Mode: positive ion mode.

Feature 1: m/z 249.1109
strong (>30%): 111.0445 [C6H7O2+] 115.0758 [C6H11O2+] 155.0704 [C8H11O3+ (C6H6O lost)] 143.0700 [C7H11O3+] 187.0968
medium (5-30%): 217.1074 173.0814 [C8H13O4+ (C6H4 lost)] 157.0498 [C7H9O4+ (C7H8 lost)] 161.0805 [C7H13O4+ (C7H4 lost)] 83.0498 [C5H7O+] 129.0549 [C6H9O3+] 189.0906 231.0647 161.0956 231.1006 189.0544 [C11H9O3+ (C3H8O lost)] 203.1063 231.1374 97.0654 [C6H9O+] 249.1089 161.0602 [C10H9O2+ (C4H8O2 lost)] 175.0750 175.1116 [C12H15O+ (C2H2O3 lost)] 203.0698 231.0292 105.0703 [C8H9+] 157.1014 [C12H13+ (C2H4O4 lost)] 143.0851 [C11H11+] 126.0916 147.0809 [C10H11O+] 189.1276 145.1016 [C11H13+] 217.0494 109.0651 [C7H9O+] 203.1429 124.0763
-> The ion is C14H17O4+. Estimated probability 0.99. Observed at 3.5 min.

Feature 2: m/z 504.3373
strong (>30%): 89.0604 [C4H9O2+] 133.0862 [C6H13O3+] 99.0810 [C6H11O+]
medium (5-30%): 487.3118 [C22H47O11+ (NH3 lost)] 143.1069 [C8H15O2+] 87.0447 [C4H7O2+] 81.0706 [C6H9+] 177.1123 [C8H17O4+] 187.1330 [C10H19O3+] 231.1597 [C12H23O4+] 239.1493 [C10H23O6+] 151.0965 [C6H15O4+] 195.1233 [C8H19O5+] 293.1949
weak (<5%): 131.0705 [C6H11O3+]
-> Likely formula C22H46O11 ([M+NH4]+, ion C22H50NO11+). Estimated probability 1.00. Observed at 3.5 min.

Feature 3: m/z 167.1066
strong (>30%): 107.0860 [C8H11+ (C2H4O2 lost)] 84.9604 149.0963 [C10H13O+ (H2O lost)] 167.1068 [precursor] 121.1015 [C9H13+ (CH2O2 lost)] 109.0653 [C7H9O+ (C3H6O lost)]
medium (5-30%): 93.0705 [C7H9+ (C3H6O2 lost)] 79.0549 [C6H7+ (C4H8O2 lost)] 105.0704 [C8H9+ (C2H6O2 lost)] 81.0706 [C6H9+ (C4H6O2 lost)] 125.0600 [C7H9O2+ (C3H6 lost)] 139.0757 [C8H11O2+ (C2H4 lost)] 107.0496 [C7H7O+ (C3H8O lost)] 149.0600 102.9707 121.0653 [C8H9O+ (C2H6O lost)] 91.0549 [C7H7+ (C3H8O2 lost)] 131.0857 [C10H11+ (2 H2O lost)] 111.0809 [C7H11O+ (C3H4O lost)] 95.0862 [C7H11+ (C3H4O2 lost)] 111.0445 [C6H7O2+ (C4H8 lost)] 125.0964 [C8H13O+ (C2H2O lost)]
weak (<5%): 97.0654 [C6H9O+ (C4H6O lost)] 135.0444 95.0496 [C6H7O+ (C4H8O lost)] 139.1121 [C9H15O+ (CO lost)]
-> The ion is C10H15O2+. Estimated probability 1.00. Observed at 3.5 min.

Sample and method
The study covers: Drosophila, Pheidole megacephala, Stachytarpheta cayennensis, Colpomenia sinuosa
Acquired on: Q Exactive
Run details: material: seawater dissolved organic matter; extract: methanol (100%); latitude and longitude as deposited: 21.64 N, 158.06 W; method: C18 reverse phase, positive mode, Q Exactive
Dataset: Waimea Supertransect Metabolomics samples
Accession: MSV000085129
